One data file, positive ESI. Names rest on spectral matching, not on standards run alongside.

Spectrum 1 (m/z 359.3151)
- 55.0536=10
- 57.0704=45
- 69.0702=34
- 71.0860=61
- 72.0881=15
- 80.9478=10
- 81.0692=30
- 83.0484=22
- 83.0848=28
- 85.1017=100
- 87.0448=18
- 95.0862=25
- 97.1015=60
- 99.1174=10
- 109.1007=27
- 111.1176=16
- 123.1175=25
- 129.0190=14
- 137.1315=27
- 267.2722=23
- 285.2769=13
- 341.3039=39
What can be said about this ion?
Assigned ions: 341.3039 C21H41O3+, 97.1015 C7H13+, 85.1017 C6H13+, 71.0860 C5H11+, 69.0702 C5H9+, 57.0704 C4H9+. Tentative: MG 18:0 (C21H42O4, [M+H]+). It comes off at 13.6 min.

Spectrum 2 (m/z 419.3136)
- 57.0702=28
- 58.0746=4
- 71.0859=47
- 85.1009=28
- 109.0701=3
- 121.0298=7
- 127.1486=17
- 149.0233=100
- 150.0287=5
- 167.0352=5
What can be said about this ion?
Main product ions: 149.0233 C8H5O3+, 85.1009 C6H13+, 71.0859 C5H11+, 57.0702 C4H9+. C26H43O4+ fits the precursor and fragments; [M+H]+ of C26H42O4. Structure not assigned. It comes off at 15.1 min.

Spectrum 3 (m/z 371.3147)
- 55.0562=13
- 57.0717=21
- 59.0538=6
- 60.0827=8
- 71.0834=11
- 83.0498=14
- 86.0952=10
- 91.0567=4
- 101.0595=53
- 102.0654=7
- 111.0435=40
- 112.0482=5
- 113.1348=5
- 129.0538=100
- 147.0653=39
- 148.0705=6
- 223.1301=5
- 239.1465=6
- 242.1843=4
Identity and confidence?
Peaks explained: 147.0653 C6H11O4+, 129.0538 C6H9O3+, 111.0435 C6H7O2+, 101.0595 C5H9O2+. C22H42O4, seen as [M+H]+. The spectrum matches Di(2-ethylhexyl) adipate, CCCCC(CC)COC(=O)CCCCC(=O)OCC(CC)CCCC (MSI level 2). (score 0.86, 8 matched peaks). It comes off at 14.1 min.

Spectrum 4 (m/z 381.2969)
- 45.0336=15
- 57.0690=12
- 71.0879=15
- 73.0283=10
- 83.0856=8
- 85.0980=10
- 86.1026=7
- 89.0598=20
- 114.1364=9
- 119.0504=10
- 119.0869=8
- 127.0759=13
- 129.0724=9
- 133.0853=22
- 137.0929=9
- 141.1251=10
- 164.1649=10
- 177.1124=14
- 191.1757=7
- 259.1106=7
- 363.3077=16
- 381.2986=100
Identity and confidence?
Ion formula C21H42NaO4+; adduct and structure open. This ion alone may not settle the call. (p = 0.91). It comes off at 13.5 min.

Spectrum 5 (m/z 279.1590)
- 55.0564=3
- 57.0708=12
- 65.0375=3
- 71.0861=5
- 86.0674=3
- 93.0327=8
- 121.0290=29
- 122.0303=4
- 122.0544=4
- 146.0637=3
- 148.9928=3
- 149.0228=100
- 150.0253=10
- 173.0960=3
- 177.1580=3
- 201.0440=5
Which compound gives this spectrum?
Fragment formulas: 149.0228 C8H5O3+, 121.0290 C7H5O2+, 93.0327 C6H5O+, 57.0708 C4H9+. Likely formula C16H22O4 ([M+H]+, ion C16H23O4+). (p = 0.98). It comes off at 14.1 min.
Chance of each structure for C16H22O4 [M+H]+: 0.09 Dibutyl phthalate, CCCCOC(=O)c1ccccc1C(=O)OCCCC | 0.04 Octyl hydrogen phthalate, CCCCCCCCOC(=O)c1ccccc1C(=O)O | 0.87 other

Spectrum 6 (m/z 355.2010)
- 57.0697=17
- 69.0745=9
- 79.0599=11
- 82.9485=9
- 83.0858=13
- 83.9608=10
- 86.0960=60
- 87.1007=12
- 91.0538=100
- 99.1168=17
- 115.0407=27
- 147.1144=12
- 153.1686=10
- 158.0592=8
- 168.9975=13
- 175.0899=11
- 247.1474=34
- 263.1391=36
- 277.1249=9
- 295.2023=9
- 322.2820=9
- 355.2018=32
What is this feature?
Peaks explained: 263.1391 C14H19N2O3+, 247.1474 C19H19+, 99.1168 C7H15+, 91.0538 C7H7+, 86.0960 C5H12N+, 57.0697 C4H9+. Ion formula C21H27N2O3+; adduct and structure open. (p = 0.95). It comes off at 14.0 min.

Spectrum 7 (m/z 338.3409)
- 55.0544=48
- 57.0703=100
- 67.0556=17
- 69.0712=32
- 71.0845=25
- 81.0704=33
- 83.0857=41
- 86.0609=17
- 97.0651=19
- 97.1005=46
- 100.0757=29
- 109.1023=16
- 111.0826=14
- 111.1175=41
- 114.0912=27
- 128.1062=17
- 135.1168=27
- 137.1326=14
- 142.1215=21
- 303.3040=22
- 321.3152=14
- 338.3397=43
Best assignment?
Assigned ions: 97.1005 C7H13+, 57.0703 C4H9+, 55.0544 C4H7+. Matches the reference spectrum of FA 22:1 amide: C22H43NO, ion [M+H]+. It comes off at 14.5 min.

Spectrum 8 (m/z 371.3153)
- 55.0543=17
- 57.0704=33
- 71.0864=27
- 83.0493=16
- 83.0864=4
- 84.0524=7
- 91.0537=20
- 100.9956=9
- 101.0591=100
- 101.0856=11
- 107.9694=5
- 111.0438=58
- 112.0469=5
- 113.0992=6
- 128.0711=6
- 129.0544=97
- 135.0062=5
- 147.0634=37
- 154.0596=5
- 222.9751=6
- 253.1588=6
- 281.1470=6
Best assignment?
Assigned ions: 129.0544 C6H9O3+, 101.0591 C5H9O2+. Formula C22H42O4, ion [M+H]+. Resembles Di(2-ethylhexyl) adipate (CCCCC(CC)COC(=O)CCCCC(=O)OCC(CC)CCCC) but not peak for peak; possibly an isomer. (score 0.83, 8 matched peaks). It comes off at 14.3 min.

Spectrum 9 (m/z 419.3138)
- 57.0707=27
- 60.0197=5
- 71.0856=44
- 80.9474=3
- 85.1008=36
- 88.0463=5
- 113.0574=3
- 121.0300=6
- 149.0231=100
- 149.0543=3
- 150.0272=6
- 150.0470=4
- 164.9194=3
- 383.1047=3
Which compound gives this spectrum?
Assigned ions: 149.0231 C8H5O3+, 85.1008 C6H13+, 71.0856 C5H11+, 57.0707 C4H9+. C26H43O4+ fits the precursor and fragments; [M+H]+ of C26H42O4. Structure not assigned. It comes off at 15.1 min.

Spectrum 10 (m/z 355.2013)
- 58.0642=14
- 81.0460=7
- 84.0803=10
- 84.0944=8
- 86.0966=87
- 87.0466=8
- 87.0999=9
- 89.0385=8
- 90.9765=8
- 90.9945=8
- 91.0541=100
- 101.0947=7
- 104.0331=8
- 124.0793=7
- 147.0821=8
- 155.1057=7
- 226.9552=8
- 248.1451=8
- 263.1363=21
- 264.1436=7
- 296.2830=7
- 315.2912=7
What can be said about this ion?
Ion formula C21H27N2O3+; adduct and structure open. (p = 0.97). It comes off at 14.4 min.

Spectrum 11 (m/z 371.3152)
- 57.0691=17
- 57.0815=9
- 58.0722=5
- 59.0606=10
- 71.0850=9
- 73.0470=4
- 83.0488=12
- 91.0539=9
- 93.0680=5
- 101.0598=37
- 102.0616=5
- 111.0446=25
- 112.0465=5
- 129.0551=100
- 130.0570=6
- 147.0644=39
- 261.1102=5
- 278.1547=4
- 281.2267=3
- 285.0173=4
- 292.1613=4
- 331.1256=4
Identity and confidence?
Peaks explained: 147.0644 C6H11O4+, 129.0551 C6H9O3+, 111.0446 C6H7O2+, 101.0598 C5H9O2+, 83.0488 C5H7O+, 57.0691 C4H9+. Level 3: C22H42O4 | [M+H]+ | Di(2-ethylhexyl) adipate or isomer | C(CCC(=O)OCC(CC)CCCC)CC(=O)OCC(CC)CCCC. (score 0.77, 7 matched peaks). It comes off at 14.5 min.

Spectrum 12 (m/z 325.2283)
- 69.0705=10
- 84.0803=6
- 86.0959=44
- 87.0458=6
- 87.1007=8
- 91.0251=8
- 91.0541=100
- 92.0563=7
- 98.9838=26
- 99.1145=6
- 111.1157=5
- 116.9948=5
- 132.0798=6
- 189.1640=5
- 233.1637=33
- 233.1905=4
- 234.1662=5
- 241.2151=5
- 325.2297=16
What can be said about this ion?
Assigned ions: 233.1637 C14H21N2O+, 91.0541 C7H7+, 86.0959 C5H12N+, 84.0803 C5H10N+. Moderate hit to Denatonium, CC[N+](CC)(CC(=O)Nc1c(C)cccc1C)Cc1ccccc1; C21H29N2O as [M]+. The formula is firmer than the structure. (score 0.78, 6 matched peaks). It comes off at 14.7 min.

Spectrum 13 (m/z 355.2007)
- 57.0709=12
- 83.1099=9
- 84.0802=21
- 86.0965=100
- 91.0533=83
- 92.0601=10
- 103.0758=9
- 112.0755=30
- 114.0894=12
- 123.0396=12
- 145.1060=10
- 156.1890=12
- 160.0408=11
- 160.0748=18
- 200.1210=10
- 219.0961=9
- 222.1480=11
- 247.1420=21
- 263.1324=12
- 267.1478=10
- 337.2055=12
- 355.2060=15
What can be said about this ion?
Ion formula C21H27N2O3+; adduct and structure open. (p = 0.94). It comes off at 13.1 min.

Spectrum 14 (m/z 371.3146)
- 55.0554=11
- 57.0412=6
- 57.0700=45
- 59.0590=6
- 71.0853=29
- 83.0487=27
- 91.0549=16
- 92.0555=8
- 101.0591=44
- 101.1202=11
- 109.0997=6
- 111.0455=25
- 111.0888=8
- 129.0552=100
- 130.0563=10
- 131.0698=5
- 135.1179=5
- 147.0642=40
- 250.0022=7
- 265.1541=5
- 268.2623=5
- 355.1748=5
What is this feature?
Assigned ions: 147.0642 C6H11O4+, 129.0552 C6H9O3+, 101.0591 C5H9O2+, 57.0700 C4H9+. Formula C22H42O4, ion [M+H]+. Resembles Di(2-ethylhexyl) adipate (CCCCC(CC)COC(=O)CCCCC(=O)OCC(CC)CCCC) but not peak for peak; possibly an isomer. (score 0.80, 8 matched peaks). It comes off at 14.7 min.

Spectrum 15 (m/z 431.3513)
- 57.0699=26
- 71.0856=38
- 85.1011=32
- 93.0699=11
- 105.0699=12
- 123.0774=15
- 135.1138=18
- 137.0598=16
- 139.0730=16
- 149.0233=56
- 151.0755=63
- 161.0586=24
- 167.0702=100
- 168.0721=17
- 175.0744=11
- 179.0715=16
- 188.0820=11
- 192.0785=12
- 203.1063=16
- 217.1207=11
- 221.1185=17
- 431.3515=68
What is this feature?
Fragments: 167.0702 C9H11O3+, 151.0755 C9H11O2+, 149.0233 C8H5O3+, 85.1011 C6H13+, 71.0856 C5H11+, 57.0699 C4H9+. Ion formula probably C28H47O3+. (p = 0.87). It comes off at 15.3 min.

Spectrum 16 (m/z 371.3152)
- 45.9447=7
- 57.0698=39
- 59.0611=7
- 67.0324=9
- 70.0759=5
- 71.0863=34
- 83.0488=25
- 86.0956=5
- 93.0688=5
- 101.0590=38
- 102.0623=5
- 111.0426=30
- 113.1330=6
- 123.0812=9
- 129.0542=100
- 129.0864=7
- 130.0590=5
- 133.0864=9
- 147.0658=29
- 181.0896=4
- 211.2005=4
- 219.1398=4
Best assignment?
Peaks explained: 129.0542 C6H9O3+, 101.0590 C5H9O2+, 71.0863 C5H11+, 57.0698 C4H9+. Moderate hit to Di(2-ethylhexyl) adipate, CCCCC(CC)COC(=O)CCCCC(=O)OCC(CC)CCCC; C22H42O4 as [M+H]+. The formula is firmer than the structure. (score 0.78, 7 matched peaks). It comes off at 14.5 min.

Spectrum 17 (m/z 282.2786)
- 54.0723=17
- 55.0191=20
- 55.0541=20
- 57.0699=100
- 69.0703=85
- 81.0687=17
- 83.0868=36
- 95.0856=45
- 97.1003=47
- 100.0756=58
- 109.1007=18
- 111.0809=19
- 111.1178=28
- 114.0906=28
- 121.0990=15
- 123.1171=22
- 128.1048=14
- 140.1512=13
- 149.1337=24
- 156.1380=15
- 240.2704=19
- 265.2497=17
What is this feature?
Peaks explained: 69.0703 C5H9+, 57.0699 C4H9+. Ion formula C18H36NO+; adduct and structure open. (p = 1.00). It comes off at 12.9 min.

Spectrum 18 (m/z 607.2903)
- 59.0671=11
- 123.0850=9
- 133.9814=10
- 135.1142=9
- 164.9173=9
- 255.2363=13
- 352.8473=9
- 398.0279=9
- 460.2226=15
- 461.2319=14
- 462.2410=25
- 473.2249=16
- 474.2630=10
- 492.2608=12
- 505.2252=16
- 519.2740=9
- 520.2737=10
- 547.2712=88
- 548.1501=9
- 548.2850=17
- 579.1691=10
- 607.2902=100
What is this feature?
Assigned ions: 547.2712 C34H35N4O3+, 505.2252 C31H29N4O3+. Ion formula C36H39N4O5+; adduct and structure open. (p = 0.91). It comes off at 13.2 min.

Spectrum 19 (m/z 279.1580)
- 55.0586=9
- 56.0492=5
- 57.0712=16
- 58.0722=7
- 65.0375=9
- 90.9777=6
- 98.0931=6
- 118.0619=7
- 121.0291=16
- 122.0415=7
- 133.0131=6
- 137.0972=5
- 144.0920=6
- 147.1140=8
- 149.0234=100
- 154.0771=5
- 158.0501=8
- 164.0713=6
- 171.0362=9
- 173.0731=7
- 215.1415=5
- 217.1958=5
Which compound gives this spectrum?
Fragments: 149.0234 C8H5O3+, 121.0291 C7H5O2+. Likely formula C16H22O4 ([M+H]+, ion C16H23O4+). Class: Benzene and substituted derivatives. (p = 0.93). It comes off at 14.6 min.
Chance of each structure for C16H22O4 [M+H]+: 0.16 Butyl isobutyl phthalate, CCCCOC(=O)c1ccccc1C(=O)OCC(C)C | 0.12 Dibutyl phthalate, CCCCOC(=O)c1ccccc1C(=O)OCCCC | 0.11 Octyl hydrogen phthalate, CCCCCCCCOC(=O)c1ccccc1C(=O)O | 0.09 Diisobutyl phthalate, CC(C)COC(=O)c1ccccc1C(=O)OCC(C)C | 0.52 other

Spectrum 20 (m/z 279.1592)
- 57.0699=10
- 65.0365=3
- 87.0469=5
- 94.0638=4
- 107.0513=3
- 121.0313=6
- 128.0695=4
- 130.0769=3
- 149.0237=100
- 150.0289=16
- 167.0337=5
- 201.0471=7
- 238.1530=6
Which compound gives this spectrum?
Main product ions: 167.0337 C8H7O4+, 149.0237 C8H5O3+, 57.0699 C4H9+. Likely formula C16H22O4 ([M+H]+, ion C16H23O4+). (p = 1.00). It comes off at 14.1 min.

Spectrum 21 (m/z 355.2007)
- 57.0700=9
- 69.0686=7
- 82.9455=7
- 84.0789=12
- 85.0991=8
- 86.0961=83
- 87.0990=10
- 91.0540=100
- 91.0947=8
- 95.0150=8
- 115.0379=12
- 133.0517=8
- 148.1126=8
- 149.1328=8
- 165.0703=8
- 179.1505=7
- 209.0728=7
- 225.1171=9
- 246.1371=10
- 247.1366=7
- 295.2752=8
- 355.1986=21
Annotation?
Main product ions: 91.0540 C7H7+, 86.0961 C5H12N+. Ion formula C21H27N2O3+; adduct and structure open. (p = 0.99). It comes off at 14.7 min.

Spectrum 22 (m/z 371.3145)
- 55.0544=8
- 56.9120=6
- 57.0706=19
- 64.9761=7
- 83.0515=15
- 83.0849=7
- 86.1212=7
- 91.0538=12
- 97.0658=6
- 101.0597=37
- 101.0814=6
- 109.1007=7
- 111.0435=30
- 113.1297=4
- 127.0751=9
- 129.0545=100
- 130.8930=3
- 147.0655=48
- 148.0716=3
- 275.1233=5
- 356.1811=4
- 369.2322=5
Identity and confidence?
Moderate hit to Di(2-ethylhexyl) adipate, CCCCC(CC)COC(=O)CCCCC(=O)OCC(CC)CCCC; C22H42O4 as [M+H]+. The formula is firmer than the structure. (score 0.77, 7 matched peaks). It comes off at 14.1 min.

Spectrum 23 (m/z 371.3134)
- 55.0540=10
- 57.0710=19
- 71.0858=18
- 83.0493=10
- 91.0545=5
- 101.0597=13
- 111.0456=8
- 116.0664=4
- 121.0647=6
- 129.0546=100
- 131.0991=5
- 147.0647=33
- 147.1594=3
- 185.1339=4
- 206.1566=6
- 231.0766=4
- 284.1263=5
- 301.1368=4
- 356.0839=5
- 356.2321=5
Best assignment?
Fragments: 147.0647 C6H11O4+, 129.0546 C6H9O3+, 101.0597 C5H9O2+, 71.0858 C5H11+, 55.0540 C4H7+. [M+H]+ of C22H42O4. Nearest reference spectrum Di(2-ethylhexyl) adipate, C(C)CCC(CC)COC(=O)CCCCC(=O)OCC(CC)CCCC; the fit is partial, so an isomer is as likely. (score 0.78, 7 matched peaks). It comes off at 14.1 min.

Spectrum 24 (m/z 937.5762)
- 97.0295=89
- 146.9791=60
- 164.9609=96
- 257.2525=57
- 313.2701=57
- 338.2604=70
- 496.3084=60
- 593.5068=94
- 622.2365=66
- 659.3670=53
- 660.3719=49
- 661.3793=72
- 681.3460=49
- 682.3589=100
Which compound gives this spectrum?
Not annotated. It comes off at 15.2 min.

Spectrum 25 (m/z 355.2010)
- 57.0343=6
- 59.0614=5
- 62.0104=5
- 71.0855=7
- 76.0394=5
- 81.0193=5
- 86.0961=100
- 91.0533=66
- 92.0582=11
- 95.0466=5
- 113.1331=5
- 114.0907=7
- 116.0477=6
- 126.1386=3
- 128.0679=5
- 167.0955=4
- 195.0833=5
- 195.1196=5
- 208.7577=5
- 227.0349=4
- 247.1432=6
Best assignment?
Assigned ions: 247.1432 C14H19N2O2+, 114.0907 C6H12NO+, 91.0533 C7H7+, 86.0961 C5H12N+, 71.0855 C5H11+, 57.0343 C3H5O+. Ion formula C21H27N2O3+; adduct and structure open. (p = 0.95). It comes off at 14.7 min.

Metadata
Organism or sample type: Nepenthes x ventrata
Mass spectrometer: Bruker Daltonics maXis series
Preparation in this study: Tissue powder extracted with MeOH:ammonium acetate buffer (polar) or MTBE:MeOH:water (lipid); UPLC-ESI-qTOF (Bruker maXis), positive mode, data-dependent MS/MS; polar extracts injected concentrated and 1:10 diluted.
Extract: non-polar (MTBE)
Method: diluted 1:10 injection, positive mode
Time: 72 h
Material: leaf blade
Treatment: untreated (no prey)
Project: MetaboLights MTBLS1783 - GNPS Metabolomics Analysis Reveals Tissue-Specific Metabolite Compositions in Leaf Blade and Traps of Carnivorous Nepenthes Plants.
